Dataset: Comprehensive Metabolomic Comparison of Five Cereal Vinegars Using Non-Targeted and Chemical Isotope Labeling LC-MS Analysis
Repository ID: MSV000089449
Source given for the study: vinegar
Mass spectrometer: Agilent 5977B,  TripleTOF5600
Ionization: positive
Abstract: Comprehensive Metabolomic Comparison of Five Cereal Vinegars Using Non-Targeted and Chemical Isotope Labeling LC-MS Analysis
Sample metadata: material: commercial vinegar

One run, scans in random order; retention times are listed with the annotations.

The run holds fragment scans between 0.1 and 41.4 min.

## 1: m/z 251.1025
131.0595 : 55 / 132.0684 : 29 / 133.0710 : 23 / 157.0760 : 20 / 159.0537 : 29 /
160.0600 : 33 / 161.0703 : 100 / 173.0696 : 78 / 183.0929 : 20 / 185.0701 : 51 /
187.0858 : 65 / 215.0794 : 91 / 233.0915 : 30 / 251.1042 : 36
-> Likely formula C12H14N2O4 ([M+H]+, ion C12H15N2O4+). Retention 5.86 min.
Chance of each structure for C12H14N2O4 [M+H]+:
- 2-(furan-2-yl)-5-(2S,3S,4-trihydroxybutyl)pyrazine, OCC(O)C(O)Cc1cnc(-c2ccco2)cn1 (18%)
- OCC(O)C(O)C(O)c1cnc2ccccc2n1 (12%)
- 2-(furan-2-yl)-6-(2S,3S,4-trihydroxybutyl)pyrazine, OCC(O)C(O)Cc1cncc(-c2ccco2)n1 (9%)
- not listed (61%)
Fragment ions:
- 131.0595 = C8H7N2+
- 132.0684 = C8H8N2+•
- 157.0760 = C10H9N2+
- 160.0600 = C6H10NO4+
- 161.0703 = C9H9N2O+
- 185.0701 = C11H9N2O+
- 187.0858 = C11H11N2O+
- 233.0915 = C12H13N2O3+
- 251.1042 = C12H15N2O4+ (precursor)

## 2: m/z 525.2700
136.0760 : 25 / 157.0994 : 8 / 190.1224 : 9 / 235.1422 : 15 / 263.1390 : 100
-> Ion formula C28H37N4O6+; adduct and structure open. Likely class: Carboxylic acids and derivatives. Retention 5.99 min.
Fragment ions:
- 136.0760 = C8H10NO+
- 190.1224 = C12H16NO+
- 263.1390 = C14H19N2O3+

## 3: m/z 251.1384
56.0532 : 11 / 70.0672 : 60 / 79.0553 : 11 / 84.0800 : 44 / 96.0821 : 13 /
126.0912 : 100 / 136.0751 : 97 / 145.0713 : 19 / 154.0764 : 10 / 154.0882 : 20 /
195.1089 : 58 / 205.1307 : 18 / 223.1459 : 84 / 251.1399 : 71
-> Likely formula C13H18N2O3 ([M+H]+, ion C13H19N2O3+). Retention 5.63 min.
Fragment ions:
- 79.0553 = C6H7+
- 84.0800 = C5H10N+
- 96.0821 = C6H10N+
- 126.0912 = C7H12NO+
- 136.0751 = C8H10NO+
- 223.1459 = C12H19N2O2+
- 251.1399 = C13H19N2O3+ (precursor)

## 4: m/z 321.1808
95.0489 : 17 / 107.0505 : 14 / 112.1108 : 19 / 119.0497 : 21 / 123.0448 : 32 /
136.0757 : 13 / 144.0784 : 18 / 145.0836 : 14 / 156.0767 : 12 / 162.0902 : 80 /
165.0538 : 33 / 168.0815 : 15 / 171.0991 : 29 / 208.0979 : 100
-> Likely formula C17H24N2O4 ([M+H]+, ion C17H25N2O4+). Likely class: Carboxylic acids and derivatives. Retention 5.60 min.
Chance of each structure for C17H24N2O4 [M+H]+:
- CC(NC(Cc1ccc(O)cc1)C(=O)O)C(=O)NC1CCCC1 (in silico) (13%)
- not listed (87%)
Fragment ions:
- 95.0489 = C6H7O+
- 119.0497 = C8H7O+
- 123.0448 = C7H7O2+
- 136.0757 = C8H10NO+
- 165.0538 = C9H9O3+
- 168.0815 = C12H10N+
- 208.0979 = C11H14NO3+

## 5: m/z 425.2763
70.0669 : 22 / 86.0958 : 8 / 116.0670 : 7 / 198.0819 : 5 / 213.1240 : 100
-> Likely formula C21H36N4O5 ([M+H]+, ion C21H37N4O5+). Retention 5.83 min.
Chance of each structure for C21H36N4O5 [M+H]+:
- CC(C)CC(N)C(=O)NC(C(=O)N1CCCC1C(=O)N1CCCC1C(=O)O)C(C)C (23%)
- CCC(C)C(N)C(=O)NC(C(=O)N1CCCC1C(=O)N1CCCC1C(=O)O)C(C)C (in silico) (4%)
- not listed (73%)
Fragment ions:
- 86.0958 = C5H12N+
- 213.1240 = C10H17N2O3+

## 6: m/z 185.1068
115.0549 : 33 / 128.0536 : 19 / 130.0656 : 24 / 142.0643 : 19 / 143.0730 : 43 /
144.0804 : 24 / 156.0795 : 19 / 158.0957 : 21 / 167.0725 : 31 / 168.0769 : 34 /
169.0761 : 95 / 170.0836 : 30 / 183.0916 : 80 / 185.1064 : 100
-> Likely formula C12H12N2 ([M+H]+, ion C12H13N2+). Retention 4.71 min.
Fragment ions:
- 115.0549 = C9H7+
- 130.0656 = C9H8N+
- 142.0643 = C10H8N+
- 143.0730 = C10H9N+•
- 144.0804 = C10H10N+
- 158.0957 = C11H12N+
- 167.0725 = C12H9N+•
- 169.0761 = C11H9N2+
- 170.0836 = C11H10N2+•
- 185.1064 = C12H13N2+ (precursor)

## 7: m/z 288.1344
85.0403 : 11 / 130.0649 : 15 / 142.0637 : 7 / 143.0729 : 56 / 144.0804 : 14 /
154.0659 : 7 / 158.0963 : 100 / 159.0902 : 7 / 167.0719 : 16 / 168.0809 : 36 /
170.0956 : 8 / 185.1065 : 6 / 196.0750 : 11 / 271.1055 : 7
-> Ion formula C15H18N3O3+; adduct and structure open. Retention 5.48 min.
Fragment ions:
- 85.0403 = C3H5N2O+
- 130.0649 = C9H8N+
- 143.0729 = C10H9N+•
- 144.0804 = C10H10N+
- 154.0659 = C11H8N+
- 158.0963 = C11H12N+
- 168.0809 = C12H10N+
- 170.0956 = C12H12N+
- 185.1065 = C12H13N2+
- 196.0750 = C13H10NO+

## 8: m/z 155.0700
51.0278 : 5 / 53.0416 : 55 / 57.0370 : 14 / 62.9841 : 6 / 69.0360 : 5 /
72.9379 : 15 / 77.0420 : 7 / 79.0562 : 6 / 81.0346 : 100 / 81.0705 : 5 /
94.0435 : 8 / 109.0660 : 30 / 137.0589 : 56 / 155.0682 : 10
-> Likely formula C8H10O3 ([M+H]+, ion C8H11O3+). Retention 6.23 min.
Fragment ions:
- 81.0346 = C5H5O+
- 81.0705 = C6H9+
- 109.0660 = C7H9O+
- 137.0589 = C8H9O2+

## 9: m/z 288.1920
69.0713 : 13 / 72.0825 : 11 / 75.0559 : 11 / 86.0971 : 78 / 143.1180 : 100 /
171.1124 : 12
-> Likely formula C13H25N3O4 ([M+H]+, ion C13H26N3O4+). Retention 4.84 min.
Chance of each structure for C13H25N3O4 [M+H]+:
- Gly-Ile-Val, CCC(C)C(NC(=O)CN)C(=O)NC(C(=O)O)C(C)C (23%)
- Gly-Leu-Val, CC(C)CC(NC(=O)CN)C(=O)NC(C(=O)O)C(C)C (7%)
- not listed (70%)
Fragment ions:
- 75.0559 = C2H7N2O+
- 86.0971 = C5H12N+
- 143.1180 = C7H15N2O+
- 171.1124 = C8H15N2O2+

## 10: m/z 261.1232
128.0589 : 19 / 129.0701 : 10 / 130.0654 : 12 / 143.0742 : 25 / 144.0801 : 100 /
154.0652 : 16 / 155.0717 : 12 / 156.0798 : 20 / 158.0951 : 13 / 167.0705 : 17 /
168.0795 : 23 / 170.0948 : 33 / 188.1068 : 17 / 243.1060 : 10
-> Likely formula C14H16N2O3 ([M+H]+, ion C14H17N2O3+). Retention 5.71 min.
Fragment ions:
- 129.0701 = C10H9+
- 130.0654 = C9H8N+
- 143.0742 = C10H9N+•
- 144.0801 = C10H10N+
- 154.0652 = C11H8N+
- 155.0717 = C8H11O3+
- 167.0705 = C9H11O3+
- 168.0795 = C9H12O3+•
- 188.1068 = C12H14NO+

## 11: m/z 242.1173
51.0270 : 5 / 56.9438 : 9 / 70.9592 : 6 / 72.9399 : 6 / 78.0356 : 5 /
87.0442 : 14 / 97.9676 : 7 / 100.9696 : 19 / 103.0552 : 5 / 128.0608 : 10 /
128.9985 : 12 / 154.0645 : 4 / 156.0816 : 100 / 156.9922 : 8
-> Likely formula C15H15NO2 ([M+H]+, ion C15H16NO2+). Retention 4.93 min.
Fragment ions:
- 87.0442 = C4H7O2+
- 103.0552 = C8H7+
- 154.0645 = C11H8N+
- 156.0816 = C11H10N+

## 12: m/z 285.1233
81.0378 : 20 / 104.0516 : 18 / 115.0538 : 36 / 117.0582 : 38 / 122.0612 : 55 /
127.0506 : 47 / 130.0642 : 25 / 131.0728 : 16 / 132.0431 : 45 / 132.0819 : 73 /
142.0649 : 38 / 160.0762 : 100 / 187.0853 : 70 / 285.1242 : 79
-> Likely formula C16H16N2O3 ([M+H]+, ion C16H17N2O3+). Retention 4.52 min.
Fragment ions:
- 115.0538 = C9H7+
- 117.0582 = C8H7N+•
- 122.0612 = C7H8NO+
- 127.0506 = C5H7N2O2+
- 130.0642 = C9H8N+
- 131.0728 = C9H9N+•
- 132.0819 = C9H10N+
- 142.0649 = C10H8N+
- 160.0762 = C10H10NO+
- 285.1242 = C16H17N2O3+ (precursor)

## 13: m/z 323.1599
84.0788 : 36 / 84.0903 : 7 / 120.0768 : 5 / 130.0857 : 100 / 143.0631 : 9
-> Likely formula C16H22N2O5 ([M+H]+, ion C16H23N2O5+). Retention 5.50 min.
Chance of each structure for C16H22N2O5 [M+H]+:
- CCOC(=O)c1c(C)[nH]c(C(=O)N2CCCC(C(=O)O)C2)c1C (37%)
- O=C(CC1C2=CC(C(=O)N3CCCCC3C(=O)O)C1CC2)NO (3%)
- not listed (60%)
Fragment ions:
- 130.0857 = C6H12NO2+

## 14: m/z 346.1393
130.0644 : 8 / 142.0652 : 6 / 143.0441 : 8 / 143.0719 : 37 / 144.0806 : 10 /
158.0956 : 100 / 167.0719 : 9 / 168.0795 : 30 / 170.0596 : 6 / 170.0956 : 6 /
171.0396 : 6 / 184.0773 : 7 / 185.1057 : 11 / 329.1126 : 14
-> Likely formula C17H19N3O5 ([M+H]+, ion C17H20N3O5+). Retention 4.74 min.
Chance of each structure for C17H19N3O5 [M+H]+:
- CC1NC(C(=O)NC(CC(=O)O)C(=O)O)Cc2c1[nH]c1ccccc21 (in silico) (14%)
- not listed (86%)
Fragment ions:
- 130.0644 = C9H8N+
- 142.0652 = C10H8N+
- 144.0806 = C10H10N+
- 158.0956 = C11H12N+
- 168.0795 = C9H12O3+•
- 170.0596 = C11H8NO+
- 170.0956 = C12H12N+
- 171.0396 = C6H7N2O4+
- 184.0773 = C12H10NO+
- 329.1126 = C17H17N2O5+

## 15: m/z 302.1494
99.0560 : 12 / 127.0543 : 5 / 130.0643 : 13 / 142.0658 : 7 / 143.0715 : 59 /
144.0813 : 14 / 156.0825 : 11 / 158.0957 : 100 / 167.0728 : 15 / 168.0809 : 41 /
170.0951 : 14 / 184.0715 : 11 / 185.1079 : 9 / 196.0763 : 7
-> Likely formula C16H19N3O3 ([M+H]+, ion C16H20N3O3+). Retention 5.57 min.
Chance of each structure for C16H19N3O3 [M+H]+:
- CC(NC(=O)C1Cc2c([nH]c3ccccc23)C(C)N1)C(=O)O (in silico) (19%)
- not listed (81%)
Fragment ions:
- 99.0560 = C4H7N2O+
- 127.0543 = C10H7+
- 130.0643 = C9H8N+
- 142.0658 = C10H8N+
- 143.0715 = C7H11O3+
- 144.0813 = C10H10N+
- 158.0957 = C11H12N+
- 167.0728 = C12H9N+•
- 168.0809 = C12H10N+
- 184.0715 = C7H10N3O3+
- 185.1079 = C12H13N2+
- 196.0763 = C13H10NO+

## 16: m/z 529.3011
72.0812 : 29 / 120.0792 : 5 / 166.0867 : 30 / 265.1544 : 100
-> Ion formula C28H41N4O6+; adduct and structure open. Retention 5.28 min.
Fragment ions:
- 72.0812 = C4H10N+
- 166.0867 = C9H12NO2+
- 265.1544 = C14H21N2O3+

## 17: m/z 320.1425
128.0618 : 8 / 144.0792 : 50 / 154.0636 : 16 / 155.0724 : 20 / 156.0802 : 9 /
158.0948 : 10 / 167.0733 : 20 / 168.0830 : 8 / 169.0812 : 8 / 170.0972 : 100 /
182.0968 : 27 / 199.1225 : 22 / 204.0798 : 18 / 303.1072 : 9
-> Likely formula C16H21N3O2S ([M+H]+, ion C16H22N3O2S+). Retention 5.57 min.
Chance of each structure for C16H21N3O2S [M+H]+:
- NC(CSCCC1NCCc2c1[nH]c1ccccc21)C(=O)O (in silico) (12%)
- not listed (88%)
Fragment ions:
- 154.0636 = C3H12N3O2S+
- 155.0724 = C11H9N+•
- 156.0802 = C11H10N+
- 170.0972 = C12H12N+
- 199.1225 = C13H15N2+

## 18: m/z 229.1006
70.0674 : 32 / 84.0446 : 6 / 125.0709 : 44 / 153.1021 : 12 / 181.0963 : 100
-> Likely formula C10H16N2O2S ([M+H]+, ion C10H17N2O2S+). Retention 5.08 min.
Chance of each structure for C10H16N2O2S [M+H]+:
- cyclo(methionylpropyl), CSCCC1NC(=O)C2CCCN2C1=O (48%)
- not listed (52%)
Fragment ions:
- 84.0446 = C4H6NO+
- 125.0709 = C6H9N2O+
- 153.1021 = C8H13N2O+
- 181.0963 = C9H13N2O2+

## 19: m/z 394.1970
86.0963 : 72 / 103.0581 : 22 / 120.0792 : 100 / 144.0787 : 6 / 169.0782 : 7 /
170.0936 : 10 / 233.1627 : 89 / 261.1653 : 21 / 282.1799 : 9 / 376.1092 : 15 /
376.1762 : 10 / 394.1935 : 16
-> Likely formula C19H27N3O6 ([M+H]+, ion C19H28N3O6+). Retention 5.03 min.
Chance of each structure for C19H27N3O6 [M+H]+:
- Ile-Phe-Asp, CCC(C)C(N)C(=O)NC(Cc1ccccc1)C(=O)NC(CC(=O)O)C(=O)O (51%)
- Leu-Phe-Asp, CC(C)CC(N)C(=O)NC(Cc1ccccc1)C(=O)NC(CC(=O)O)C(=O)O (9%)
- not listed (40%)
Fragment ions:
- 86.0963 = C5H12N+
- 170.0936 = C7H12N3O2+
- 282.1799 = C14H24N3O3+
- 394.1935 = C19H28N3O6+ (precursor)

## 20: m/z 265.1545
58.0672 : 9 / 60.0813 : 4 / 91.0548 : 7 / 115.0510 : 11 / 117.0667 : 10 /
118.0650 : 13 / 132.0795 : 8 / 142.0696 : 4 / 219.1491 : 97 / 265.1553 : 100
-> Likely formula C14H20N2O3 ([M+H]+, ion C14H21N2O3+). Retention 4.79 min.
Fragment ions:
- 60.0813 = C3H10N+
- 91.0548 = C7H7+
- 115.0510 = C4H7N2O2+
- 117.0667 = C4H9N2O2+
- 118.0650 = C8H8N+
- 219.1491 = C13H19N2O+
- 265.1553 = C14H21N2O3+ (precursor)

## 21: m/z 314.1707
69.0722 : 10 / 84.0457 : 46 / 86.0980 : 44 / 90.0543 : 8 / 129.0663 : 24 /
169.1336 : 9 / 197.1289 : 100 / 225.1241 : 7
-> Ion formula C14H24N3O5+; adduct and structure open. Retention 4.48 min.
Fragment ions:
- 84.0457 = C4H6NO+
- 90.0543 = C3H8NO2+
- 129.0663 = C5H9N2O2+
- 169.1336 = C9H17N2O+
- 197.1289 = C10H17N2O2+
- 225.1241 = C11H17N2O3+

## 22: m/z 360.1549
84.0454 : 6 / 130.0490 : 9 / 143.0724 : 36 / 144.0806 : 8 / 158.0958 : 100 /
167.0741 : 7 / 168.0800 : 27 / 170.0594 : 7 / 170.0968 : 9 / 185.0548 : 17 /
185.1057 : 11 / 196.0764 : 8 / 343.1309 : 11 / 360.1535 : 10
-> Likely formula C18H21N3O5 ([M+H]+, ion C18H22N3O5+). Retention 5.05 min.
Chance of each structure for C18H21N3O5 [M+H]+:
- CC1NC(C(=O)NC(CCC(=O)O)C(=O)O)Cc2c1[nH]c1ccccc21 (in silico) (10%)
- not listed (90%)
Fragment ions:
- 84.0454 = C4H6NO+
- 130.0490 = C5H8NO3+
- 143.0724 = C10H9N+•
- 144.0806 = C10H10N+
- 158.0958 = C11H12N+
- 168.0800 = C12H10N+
- 170.0594 = C11H8NO+
- 170.0968 = C12H12N+
- 185.0548 = C7H9N2O4+
- 196.0764 = C13H10NO+
- 343.1309 = C18H19N2O5+
- 360.1535 = C18H22N3O5+ (precursor)

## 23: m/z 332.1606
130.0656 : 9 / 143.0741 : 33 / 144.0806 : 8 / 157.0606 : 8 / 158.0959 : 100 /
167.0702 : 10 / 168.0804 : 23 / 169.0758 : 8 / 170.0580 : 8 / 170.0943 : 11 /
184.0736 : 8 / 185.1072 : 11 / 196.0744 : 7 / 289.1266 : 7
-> Likely formula C17H21N3O4 ([M+H]+, ion C17H22N3O4+). Retention 4.55 min.
Chance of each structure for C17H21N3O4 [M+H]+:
- CC1NC(C(=O)NC(C(=O)O)C(C)O)Cc2c1[nH]c1ccccc21 (in silico) (20%)
- not listed (80%)
Fragment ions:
- 130.0656 = C9H8N+
- 143.0741 = C10H9N+•
- 144.0806 = C10H10N+
- 157.0606 = C6H9N2O3+
- 158.0959 = C11H12N+
- 167.0702 = C9H11O3+
- 168.0804 = C12H10N+
- 169.0758 = C11H9N2+
- 185.1072 = C12H13N2+

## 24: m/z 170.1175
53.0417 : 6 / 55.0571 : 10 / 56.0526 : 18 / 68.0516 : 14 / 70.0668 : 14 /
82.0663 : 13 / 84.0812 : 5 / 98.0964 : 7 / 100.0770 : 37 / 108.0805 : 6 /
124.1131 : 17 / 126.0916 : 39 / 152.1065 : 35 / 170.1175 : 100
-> Ion formula C9H16NO2+; adduct and structure open. Retention 5.40 min.
Fragment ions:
- 82.0663 = C5H8N+
- 84.0812 = C5H10N+
- 98.0964 = C6H12N+
- 100.0770 = C5H10NO+
- 108.0805 = C7H10N+
- 124.1131 = C8H14N+
- 126.0916 = C7H12NO+
- 152.1065 = C9H14NO+
- 170.1175 = C9H16NO2+ (precursor)

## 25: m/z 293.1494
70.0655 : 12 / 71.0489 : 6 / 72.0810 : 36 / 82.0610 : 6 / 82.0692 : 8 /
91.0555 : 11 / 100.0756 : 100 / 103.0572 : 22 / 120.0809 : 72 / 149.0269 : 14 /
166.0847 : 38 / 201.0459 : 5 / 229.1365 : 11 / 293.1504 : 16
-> Likely formula C15H20N2O4 ([M+H]+, ion C15H21N2O4+). Likely class: Carboxylic acids and derivatives. Retention 5.21 min.
Chance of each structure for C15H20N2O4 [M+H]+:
- CC(=O)C(C)C(N)C(=O)NC(Cc1ccccc1)C(=O)O (in silico) (4%)
- CC(C)C(NC=O)C(=O)NC(Cc1ccccc1)C(=O)O (in silico) (4%)
- CCC(NC(C)=O)C(=O)NC(Cc1ccccc1)C(=O)O (in silico) (3%)
- CC(C)C(=O)NCC(=O)NC(Cc1ccccc1)C(=O)O (in silico) (3%)
- not listed (86%)
Fragment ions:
- 70.0655 = C4H8N+
- 71.0489 = C4H7O+
- 72.0810 = C4H10N+
- 91.0555 = C7H7+
- 100.0756 = C5H10NO+
- 120.0809 = C8H10N+
- 293.1504 = C15H21N2O4+ (precursor)

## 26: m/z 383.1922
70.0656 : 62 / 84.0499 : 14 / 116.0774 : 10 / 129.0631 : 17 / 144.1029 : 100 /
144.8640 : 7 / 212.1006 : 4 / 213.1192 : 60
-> Likely formula C17H26N4O6 ([M+H]+, ion C17H27N4O6+). Retention 5.25 min.
Chance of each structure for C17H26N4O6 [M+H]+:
- CCOC(=O)C1CCCN1C(=O)C(CCC(N)=O)NC(=O)C1CCC(=O)N1 (in silico) (21%)
- not listed (79%)
Fragment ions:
- 70.0656 = C4H8N+
- 144.1029 = C7H14NO2+
- 213.1192 = C5H17N4O5+

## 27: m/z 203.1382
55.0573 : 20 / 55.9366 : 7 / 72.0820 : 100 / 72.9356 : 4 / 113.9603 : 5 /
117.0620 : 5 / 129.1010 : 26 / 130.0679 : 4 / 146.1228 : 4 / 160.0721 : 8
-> Likely formula C9H18N2O3 ([M+H]+, ion C9H19N2O3+). Retention 5.33 min.
Fragment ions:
- 72.0820 = C4H10N+

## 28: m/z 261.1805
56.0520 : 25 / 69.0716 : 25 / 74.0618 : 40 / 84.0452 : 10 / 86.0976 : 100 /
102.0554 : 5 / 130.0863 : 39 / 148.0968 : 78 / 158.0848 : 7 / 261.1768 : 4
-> Likely formula C12H24N2O4 ([M+H]+, ion C12H25N2O4+). Retention 5.53 min.
Chance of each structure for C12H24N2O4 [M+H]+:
- CCOC(=O)C(NC(=O)C(N)C(C)CC)C(C)O (in silico) (20%)
- not listed (80%)
Fragment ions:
- 84.0452 = C4H6NO+
- 86.0976 = C5H12N+
- 102.0554 = C4H8NO2+
- 130.0863 = C6H12NO2+
- 148.0968 = C6H14NO3+

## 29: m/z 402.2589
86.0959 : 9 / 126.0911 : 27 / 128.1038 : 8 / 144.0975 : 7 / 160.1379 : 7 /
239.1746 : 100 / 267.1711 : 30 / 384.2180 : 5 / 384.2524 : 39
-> Likely formula C19H35N3O6 ([M+H]+, ion C19H36N3O6+). Retention 5.68 min.
Fragment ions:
- 86.0959 = C5H12N+
- 126.0911 = C7H12NO+
- 239.1746 = C13H23N2O2+
- 267.1711 = C14H23N2O3+
- 384.2524 = C19H34N3O5+
